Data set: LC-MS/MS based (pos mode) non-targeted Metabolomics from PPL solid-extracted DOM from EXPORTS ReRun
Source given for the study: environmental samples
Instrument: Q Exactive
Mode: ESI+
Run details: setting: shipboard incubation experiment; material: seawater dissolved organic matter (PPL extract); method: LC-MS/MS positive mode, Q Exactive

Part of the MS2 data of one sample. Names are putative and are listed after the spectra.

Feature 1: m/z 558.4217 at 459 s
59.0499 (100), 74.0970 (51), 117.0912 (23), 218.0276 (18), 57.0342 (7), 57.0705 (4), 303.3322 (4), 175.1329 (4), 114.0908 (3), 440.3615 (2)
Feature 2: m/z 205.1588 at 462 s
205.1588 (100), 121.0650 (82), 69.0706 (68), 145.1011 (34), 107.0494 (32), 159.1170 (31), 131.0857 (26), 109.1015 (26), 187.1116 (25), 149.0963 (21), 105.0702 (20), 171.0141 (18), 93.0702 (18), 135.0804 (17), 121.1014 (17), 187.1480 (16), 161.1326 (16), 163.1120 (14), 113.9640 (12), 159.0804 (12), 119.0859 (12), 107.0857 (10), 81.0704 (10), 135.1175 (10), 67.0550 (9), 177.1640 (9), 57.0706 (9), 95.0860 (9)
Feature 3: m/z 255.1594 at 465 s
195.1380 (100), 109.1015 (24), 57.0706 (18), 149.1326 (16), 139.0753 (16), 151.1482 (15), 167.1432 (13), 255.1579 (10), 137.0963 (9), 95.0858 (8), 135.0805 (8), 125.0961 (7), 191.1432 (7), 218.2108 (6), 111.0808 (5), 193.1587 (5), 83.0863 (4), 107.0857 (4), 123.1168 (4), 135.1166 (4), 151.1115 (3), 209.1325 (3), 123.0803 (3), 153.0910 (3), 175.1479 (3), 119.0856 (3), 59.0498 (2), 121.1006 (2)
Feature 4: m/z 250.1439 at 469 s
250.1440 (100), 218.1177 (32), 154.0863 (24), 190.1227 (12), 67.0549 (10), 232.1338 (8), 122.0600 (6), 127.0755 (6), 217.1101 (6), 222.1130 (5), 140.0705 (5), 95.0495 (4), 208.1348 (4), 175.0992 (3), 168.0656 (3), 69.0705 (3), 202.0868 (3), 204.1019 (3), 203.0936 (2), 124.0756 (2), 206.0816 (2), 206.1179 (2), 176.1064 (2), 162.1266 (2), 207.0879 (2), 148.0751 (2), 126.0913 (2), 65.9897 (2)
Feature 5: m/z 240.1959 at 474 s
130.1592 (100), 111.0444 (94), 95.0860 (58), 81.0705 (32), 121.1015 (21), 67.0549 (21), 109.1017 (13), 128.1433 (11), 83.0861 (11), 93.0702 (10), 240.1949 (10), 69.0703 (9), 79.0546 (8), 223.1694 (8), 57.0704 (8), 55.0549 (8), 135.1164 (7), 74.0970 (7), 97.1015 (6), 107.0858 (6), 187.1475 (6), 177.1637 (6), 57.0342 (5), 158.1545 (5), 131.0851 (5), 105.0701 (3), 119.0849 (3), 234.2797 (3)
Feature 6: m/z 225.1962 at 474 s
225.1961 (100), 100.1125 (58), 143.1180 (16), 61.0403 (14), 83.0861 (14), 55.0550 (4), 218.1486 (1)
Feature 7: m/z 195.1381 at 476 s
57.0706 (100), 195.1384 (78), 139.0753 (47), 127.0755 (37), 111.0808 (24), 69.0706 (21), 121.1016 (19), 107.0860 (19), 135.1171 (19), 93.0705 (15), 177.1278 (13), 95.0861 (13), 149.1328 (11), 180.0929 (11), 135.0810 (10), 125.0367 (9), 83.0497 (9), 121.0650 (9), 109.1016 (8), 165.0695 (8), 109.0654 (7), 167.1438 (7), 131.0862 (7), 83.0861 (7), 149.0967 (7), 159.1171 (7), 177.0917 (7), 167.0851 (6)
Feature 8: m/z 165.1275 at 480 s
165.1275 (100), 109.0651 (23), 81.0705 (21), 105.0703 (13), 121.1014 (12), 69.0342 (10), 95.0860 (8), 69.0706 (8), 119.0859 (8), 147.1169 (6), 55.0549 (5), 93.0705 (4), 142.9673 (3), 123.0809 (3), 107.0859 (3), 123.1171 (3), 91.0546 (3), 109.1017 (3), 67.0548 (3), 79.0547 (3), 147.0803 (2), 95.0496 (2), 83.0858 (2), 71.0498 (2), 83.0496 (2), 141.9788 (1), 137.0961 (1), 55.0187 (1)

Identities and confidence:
1 (558.4217): Composition C27H60NO10+; not identified further. Class: Organooxygen compounds.
Assigned peaks: 57.0342 C3H5O+; 57.0705 C4H9+; 59.0499 C3H7O+; 117.0912 C6H13O2+
2 (205.1588): Composition C14H21O+; not identified further.
Assigned peaks: 57.0706 C4H9+; 67.0550 C5H7+; 69.0706 C5H9+; 81.0704 C6H9+; 93.0702 C7H9+; 95.0860 C7H11+; 105.0702 C8H9+; 107.0494 C7H7O+ (C7H14 lost); 107.0857 C8H11+ (C6H10O lost); 109.1015 C8H13+ (C6H8O lost); 119.0859 C9H11+ (C5H10O lost); 121.0650 C8H9O+ (C6H12 lost); 121.1014 C9H13+ (C5H8O lost); 131.0857 C10H11+ (C4H10O lost); 135.0804 C9H11O+ (C5H10 lost); 135.1175 C10H15+ (C4H6O lost); 145.1011 C11H13+ (C3H8O lost); 149.0963 C10H13O+ (C4H8 lost); 159.1170 C12H15+ (C2H6O lost); 161.1326 C12H17+ (C2H4O lost); 163.1120 C11H15O+ (C3H6 lost); 177.1640 C13H21+ (CO lost); 187.1480 C14H19+ (H2O lost); 205.1588 C14H21O+ (precursor)
3 (255.1594): C14H23O4+; most likely C14H22O4 as [M+H]+. No structure assigned.
Assigned peaks: 57.0706 C4H9+; 83.0863 C6H11+; 95.0858 C7H11+; 107.0857 C8H11+; 109.1015 C8H13+; 111.0808 C7H11O+; 125.0961 C8H13O+; 135.0805 C9H11O+; 137.0963 C9H13O+; 139.0753 C8H11O2+; 149.1326 C11H17+; 151.1482 C11H19+; 167.1432 C11H19O+ (C3H4O3 lost); 191.1432 C13H19O+ (CH2O2 + H2O lost); 193.1587 C13H21O+ (CH2O3 lost); 195.1380 C12H19O2+ (C2H4O2 lost); 255.1579 C14H23O4+ (precursor)
4 (250.1439): Composition C14H20NO3+; not identified further.
Assigned peaks: 67.0549 C5H7+; 69.0705 C5H9+; 95.0495 C6H7O+; 122.0600 C7H8NO+; 124.0756 C7H10NO+; 126.0913 C7H12NO+; 127.0755 C7H11O2+; 140.0705 C7H10NO2+; 154.0863 C8H12NO2+ (C6H8O lost); 168.0656 C8H10NO3+ (C6H10 lost); 175.0992 C11H13NO+•; 190.1227 C12H16NO+ (C2H4O2 lost); 202.0868 C12H12NO2+ (C2H8O lost); 204.1019 C12H14NO2+ (C2H6O lost); 206.0816 C11H12NO3+ (C3H8 lost); 206.1179 C12H16NO2+ (C2H4O lost); 208.1348 C12H18NO2+ (C2H2O lost); 217.1101 C13H15NO2+•; 218.1177 C13H16NO2+ (CH4O lost); 222.1130 C12H16NO3+ (C2H4 lost); 232.1338 C14H18NO2+ (H2O lost); 250.1440 C14H20NO3+ (precursor)
5 (240.1959): Composition C14H26NO2+; not identified further.
Assigned peaks: 55.0549 C4H7+; 57.0342 C3H5O+; 57.0704 C4H9+; 67.0549 C5H7+; 69.0703 C5H9+; 79.0546 C6H7+; 81.0705 C6H9+; 83.0861 C6H11+; 93.0702 C7H9+; 95.0860 C7H11+; 97.1015 C7H13+; 107.0858 C8H11+; 109.1017 C8H13+; 111.0444 C6H7O2+; 121.1015 C9H13+; 131.0851 C10H11+; 135.1164 C10H15+; 158.1545 C9H20NO+ (C5H6O lost); 177.1637 C13H21+ (CH5NO2 lost); 223.1694 C14H23O2+ (NH3 lost); 240.1949 C14H26NO2+ (precursor)
6 (225.1962): Best structure, with high confidence: Dicyclohexylurea, O=C(NC1CCCCC1)NC1CCCCC1 (C13H24N2O, [M+H]+). Class: Organic carbonic acids and derivatives.
Assigned peaks: 55.0550 C4H7+; 83.0861 C6H11+ (*C1CCCCC1); 100.1125 C6H14N+ (*NC1CCCCC1); 143.1180 C7H15N2O+ (*NC(=O)NC1CCCCC1); 225.1961 C13H25N2O+ (precursor)
Ranked candidates for C13H24N2O [M+H]+: 100% Dicyclohexylurea, O=C(NC1CCCCC1)NC1CCCCC1; 0% none of these
7 (195.1381): Composition C12H19O2+; not identified further.
Assigned peaks: 57.0706 C4H9+; 69.0706 C5H9+; 83.0497 C5H7O+; 83.0861 C6H11+; 93.0705 C7H9+; 95.0861 C7H11+; 107.0860 C8H11+ (C4H8O2 lost); 109.0654 C7H9O+ (C5H10O lost); 109.1016 C8H13+ (C4H6O2 lost); 111.0808 C7H11O+ (C5H8O lost); 121.0650 C8H9O+ (C4H10O lost); 121.1016 C9H13+ (C3H6O2 lost); 127.0755 C7H11O2+ (C5H8 lost); 131.0862 C10H11+ (C2H8O2 lost); 135.0810 C9H11O+ (C3H8O lost); 135.1171 C10H15+ (C2H4O2 lost); 139.0753 C8H11O2+ (C4H8 lost); 149.0967 C10H13O+ (C2H6O lost); 149.1328 C11H17+ (CH2O2 lost); 159.1171 C12H15+ (2 H2O lost); 167.1438 C11H19O+ (CO lost); 177.1278 C12H17O+ (H2O lost); 195.1384 C12H19O2+ (precursor)
8 (165.1275): Composition C11H17O+; not identified further.
Assigned peaks: 55.0187 C3H3O+; 55.0549 C4H7+; 67.0548 C5H7+ (C6H10O lost); 69.0342 C4H5O+ (C7H12 lost); 69.0706 C5H9+ (C6H8O lost); 71.0498 C4H7O+ (C7H10 lost); 79.0547 C6H7+ (C5H10O lost); 81.0705 C6H9+ (C5H8O lost); 83.0496 C5H7O+ (C6H10 lost); 83.0858 C6H11+ (C5H6O lost); 91.0546 C7H7+ (C4H10O lost); 93.0705 C7H9+ (C4H8O lost); 95.0496 C6H7O+ (C5H10 lost); 95.0860 C7H11+ (C4H6O lost); 105.0703 C8H9+ (C3H8O lost); 107.0859 C8H11+ (C3H6O lost); 109.0651 C7H9O+ (C4H8 lost); 109.1017 C8H13+ (C3H4O lost); 119.0859 C9H11+ (C2H6O lost); 121.1014 C9H13+ (C2H4O lost); 123.0809 C8H11O+ (C3H6 lost); 123.1171 C9H15+ (C2H2O lost); 137.0961 C9H13O+ (C2H4 lost); 147.1169 C11H15+ (H2O lost); 165.1275 C11H17O+ (precursor)
